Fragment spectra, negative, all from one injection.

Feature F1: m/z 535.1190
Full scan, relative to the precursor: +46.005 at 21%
medium (10–30 %)	200.0578 270.1429 303.0468 334.0525 342.1990 394.0648 394.1010 [C16H12N9O4-] 452.1576 491.2423 515.2379
strong (30–70 %)	171.0405 [C6H7N2O4-] 245.0454 394.1205 482.1998 526.2101
very strong (> 70 %)	118.0486 215.0620 259.0829
Identity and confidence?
The ion is C18H20N10O8P-. This ion alone may not settle the call. Confidence 0.90. Observed at 5.8 min.

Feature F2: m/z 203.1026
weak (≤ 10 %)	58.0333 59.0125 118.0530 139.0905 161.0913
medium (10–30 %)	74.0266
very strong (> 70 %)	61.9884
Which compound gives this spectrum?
The ion is C8H15N2O4-. Class: Carboxylic acids and derivatives. Confidence 0.97. Observed at 6.1 min.

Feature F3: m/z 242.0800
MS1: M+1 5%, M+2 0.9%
weak (≤ 10 %)	152.9991
medium (10–30 %)	168.0417 [C4H11NO4P-]
very strong (> 70 %)	78.9589 [O3P-]
Best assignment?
The ion is C7H17NO6P-. Confidence 1.00. Observed at 6.2 min.

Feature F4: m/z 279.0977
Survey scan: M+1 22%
weak (≤ 10 %)	41.9978 [CNO-] 72.0035 74.0254 [C2H4NO2-] 91.0647 99.0540 103.0541 [C8H7-] 117.0765 126.0418 131.0504 [C9H7O-] 132.0173 174.0934 195.0513 217.0943 235.1027 279.1004 [C13H15N2O5- (precursor)]
medium (10–30 %)	71.0126 88.0397 [C3H6NO2-] 91.0553 [C7H7-] 115.0014 116.0707 [C5H10NO2-] 146.0596 163.0879 [C9H11N2O-] 164.0709 [C9H10NO2-]
strong (30–70 %)	147.0479
very strong (> 70 %)	71.0244 [C2H3N2O-]
What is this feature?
The ion is C13H15N2O5-. Confidence 1.00. Observed at 5.9 min.

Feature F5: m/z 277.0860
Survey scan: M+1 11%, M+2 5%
weak (≤ 10 %)	41.9978 61.9873 71.0125 74.0254 [C2H4NO2-] 82.0246 85.0269 86.0223 100.0325 100.0424 109.0397 112.0430 114.0209 121.0396 127.0487 140.0650 149.0688 155.0778 157.0315 171.0587 [C7H11N2OS-] 187.0421 [C8H11O3S-] 187.0517 187.0921 195.0453 197.0738 [C9H13N2OS-] 198.0593 215.0845 [C9H15N2O2S-] 241.0561 241.0736 258.9176 259.0736
medium (10–30 %)	84.0464 [C4H6NO-] 167.0795
strong (30–70 %)	46.9945 148.0429 [C5H10NO2S-]
very strong (> 70 %)	128.0357 [C5H6NO3-]
Best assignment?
The ion is C10H17N2O5S-. Confidence 0.99. Observed at 6.2 min.

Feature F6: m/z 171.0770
weak (≤ 10 %)	78.9601 89.0220 99.0582 109.0382
very strong (> 70 %)	74.0253 [C2H4NO2-]
Identity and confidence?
C7H11N2O3-; most likely C7H12N2O3 as [M-H]-. No structure assigned. Confidence 0.95. Observed at 6.0 min.
Structure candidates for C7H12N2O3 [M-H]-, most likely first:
  H-pro-gly-oh, O=C(O)CNC(=O)C1CCCN1: 0.14
  O=C(O)CNC(=O)CCN1CC1 (in silico): 0.10
  2-(cyclobutylcarbamoylamino)acetic acid, O=C(O)CNC(=O)NC1CCC1: 0.08
  other: 0.68

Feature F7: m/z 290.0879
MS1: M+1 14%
weak (≤ 10 %)	75.0103 101.0257 154.0488 168.0707 170.0493 200.0536
very strong (> 70 %)	128.0357 [C5H6NO3-]
What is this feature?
C11H16NO8-; most likely C11H17NO8 as [M-H]-. No structure assigned. Class: Carboxylic acids and derivatives. Confidence 0.98. Observed at 6.0 min.
Structure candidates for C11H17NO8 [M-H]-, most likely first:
  N-Fructosyl pyroglutamate, O=C(O)C1CCC(=O)N1CC1(O)OC(CO)C(O)C1O: 0.30
  O=C(O)C1CCC(=O)N1CC1(O)OCC(O)C(O)C1O: 0.17
  O=C(CN1C(=O)CCC1C(=O)O)C(O)C(O)C(O)CO: 0.05
  other: 0.48

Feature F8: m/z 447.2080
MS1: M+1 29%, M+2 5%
weak (≤ 10 %)	74.0278 88.0410 99.0555 113.0374 118.0470 135.0308 166.0857 171.0331 183.1158 196.0672 210.0756 244.1245 273.1163 303.0466 316.1170
medium (10–30 %)	227.1012 327.1669
very strong (> 70 %)	130.0870 [C6H12NO2-]
What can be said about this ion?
C18H31N4O9-; most likely C18H32N4O9 as [M-H]-. No structure assigned. Confidence 0.96. Observed at 5.9 min.
Structure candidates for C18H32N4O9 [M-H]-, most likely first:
  CC(=O)NC1C(NC(=O)CC(N)C(=O)NC(CC(C)C)C(=O)O)OC(CO)C(O)C1O (in silico): 0.09
  CCC(C)C(NC(=O)C(N)CC(=O)NC1OC(CO)C(O)C(O)C1NC(C)=O)C(=O)O (in silico): 0.04
  other: 0.87

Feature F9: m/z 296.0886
weak (≤ 10 %)	68.0298 72.9917 87.0064 93.0478 119.0505 137.0383 137.0531 143.0406 154.0541 154.0732 164.0474
strong (30–70 %)	109.0411 [C5H5N2O-] 155.0480 [C9H5N3-•]
very strong (> 70 %)	74.0241 [C2H4NO2-] 118.0500 [C4H8NO3-]
What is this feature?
The ion is C12H14N3O6-. This ion alone may not settle the call. Confidence 0.94. Observed at 5.7 min.

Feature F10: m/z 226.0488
weak (≤ 10 %)	122.9813 152.0082 152.9921 171.0091
medium (10–30 %)	96.9729
very strong (> 70 %)	78.9589 [O3P-]
What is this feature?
C6H13NO6P-; most likely C6H14NO6P as [M-H]-. No structure assigned. Confidence 0.98. Observed at 6.2 min.

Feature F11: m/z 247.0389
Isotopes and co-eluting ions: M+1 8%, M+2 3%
weak (≤ 10 %)	40.0184 55.0321 68.0542 110.0486 111.0547 113.0732 116.0343 123.0530 151.0517 [C7H7N2O2-] 157.0667 169.0614 183.0378
medium (10–30 %)	56.0499 [C3H6N-] 125.0719 [C6H9N2O-]
strong (30–70 %)	41.9987 [CNO-] 139.0524
very strong (> 70 %)	74.0242 [C2H4NO2-]
Best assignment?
C8H11N2O5S-; most likely C8H12N2O5S as [M-H]-. No structure assigned. Confidence 0.99. Observed at 6.3 min.

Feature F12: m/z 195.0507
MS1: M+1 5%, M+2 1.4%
weak (≤ 10 %)	41.0021 43.0193 [C2H3O-] 45.0000 47.0166 55.0164 57.0007 57.0336 [C3H5O-] 72.9906 85.0257 87.0104 99.0079 [C4H3O3-] 129.0218 177.0425 195.0532
medium (10–30 %)	71.0173 89.0260
strong (30–70 %)	59.0136 [C2H3O2-]
very strong (> 70 %)	75.0103
What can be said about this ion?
[M-H]- of C6H12O7. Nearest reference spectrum Gluconic acid, O=C(O)C(O)C(O)C(O)C(O)CO; the fit is partial, so an isomer is as likely. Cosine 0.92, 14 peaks. Observed at 6.0 min.

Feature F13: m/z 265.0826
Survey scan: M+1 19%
weak (≤ 10 %)	128.0356 [C5H6NO3-] 148.0736 161.0699 175.0382 175.0865 [C10H11N2O-] 177.1171
medium (10–30 %)	41.9987 [CNO-] 59.0125 61.9884 96.9591 102.0593 135.0584 177.1022 [C10H13N2O-] 221.0936 [C11H13N2O3-]
strong (30–70 %)	136.0399 [C7H6NO2-]
very strong (> 70 %)	92.0501 [C6H6N-]
What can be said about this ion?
The ion is C12H13N2O5-. Confidence 1.00. Observed at 6.1 min.

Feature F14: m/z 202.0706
weak (≤ 10 %)	44.9981 [CHO2-] 58.0322 60.9934 [CHO3-] 71.0137 83.0126 87.0406 101.0004 113.0328 140.0700 158.0403
medium (10–30 %)	112.0416
strong (30–70 %)	72.0452 [C3H6NO-] 96.0412 118.0500 [C4H8NO3-] 140.0318
very strong (> 70 %)	74.0254 [C2H4NO2-]
What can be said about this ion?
C8H12NO5-; most likely C8H13NO5 as [M-H]-. No structure assigned. Confidence 0.91. Observed at 5.9 min.
Structure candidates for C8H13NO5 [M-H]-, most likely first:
  3-hydroxy-2-(3-oxobutanoylamino)butanoic acid, CC(=O)CC(=O)NC(C(=O)O)C(C)O: 0.39
  CC(O)C(NC(=O)CCC=O)C(=O)O (in silico): 0.07
  other: 0.54

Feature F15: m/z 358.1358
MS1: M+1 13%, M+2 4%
weak (≤ 10 %)	73.0301 [C3H5O2-] 85.0269
medium (10–30 %)	71.0137 [C3H3O2-] 74.0254 [C2H4NO2-] 101.0257 113.0223 119.0352 [C4H7O4-] 131.0342 [C5H7O4-]
strong (30–70 %)	59.0147 [C2H3O2-] 118.0484 149.0447 [C5H9O5-]
very strong (> 70 %)	89.0233 [C3H5O3-]
Best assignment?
The ion is C12H24NO11-. Confidence 0.91. Observed at 5.7 min.

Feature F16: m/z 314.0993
weak (≤ 10 %)	74.0229 131.0856 164.0491 167.0484 173.0953 195.0686
medium (10–30 %)	118.0514 [C4H8NO3-] 138.0698
strong (30–70 %)	82.0411 [C3H4N3-]
very strong (> 70 %)	99.0078 [C4H3O3-] 182.0542
Identity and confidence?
C12H16N3O7-; most likely C12H17N3O7 as [M-H]-. No structure assigned. Confidence 0.98. Observed at 5.7 min.

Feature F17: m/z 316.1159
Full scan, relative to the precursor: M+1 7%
weak (≤ 10 %)	171.0054 [C3H8O6P-]
medium (10–30 %)	152.9956 [C3H6O5P- glycerophosphate minus water]
strong (30–70 %)	78.9589 [O3P- metaphosphate]
very strong (> 70 %)	59.0136 [C2H3O2-] 168.0417 [C4H11NO4P-] 242.0804 [C7H17NO6P- from *[N+](C)(C)CCOP(=O)([O-])OCC(O)CO]
Identity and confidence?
Best structure, with high confidence: Glycero-3-phosphocholine, C[N+](C)(C)CCOP(=O)([O-])OCC(O)CO (C8H20NO6P, [M+CH3COO]-). Confidence 0.99. Observed at 6.2 min.
Structure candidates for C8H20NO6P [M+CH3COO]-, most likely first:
  Glycero-3-phosphocholine, C[N+](C)(C)CCOP(=O)([O-])OCC(O)CO: 0.99
  other: 0.01

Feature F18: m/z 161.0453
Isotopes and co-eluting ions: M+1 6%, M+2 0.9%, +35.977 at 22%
weak (≤ 10 %)	55.0570 99.0470 101.0243
medium (10–30 %)	41.0048 59.0136 [C2H3O2-]
very strong (> 70 %)	57.0346 [C3H5O-]
What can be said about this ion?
The ion is C6H9O5-. May be an in-source fragment. Confidence 1.00. Observed at 6.2 min.

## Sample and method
Source: Homo sapiens
MS platform: ABI Sciex 6600 TripleTOF
Run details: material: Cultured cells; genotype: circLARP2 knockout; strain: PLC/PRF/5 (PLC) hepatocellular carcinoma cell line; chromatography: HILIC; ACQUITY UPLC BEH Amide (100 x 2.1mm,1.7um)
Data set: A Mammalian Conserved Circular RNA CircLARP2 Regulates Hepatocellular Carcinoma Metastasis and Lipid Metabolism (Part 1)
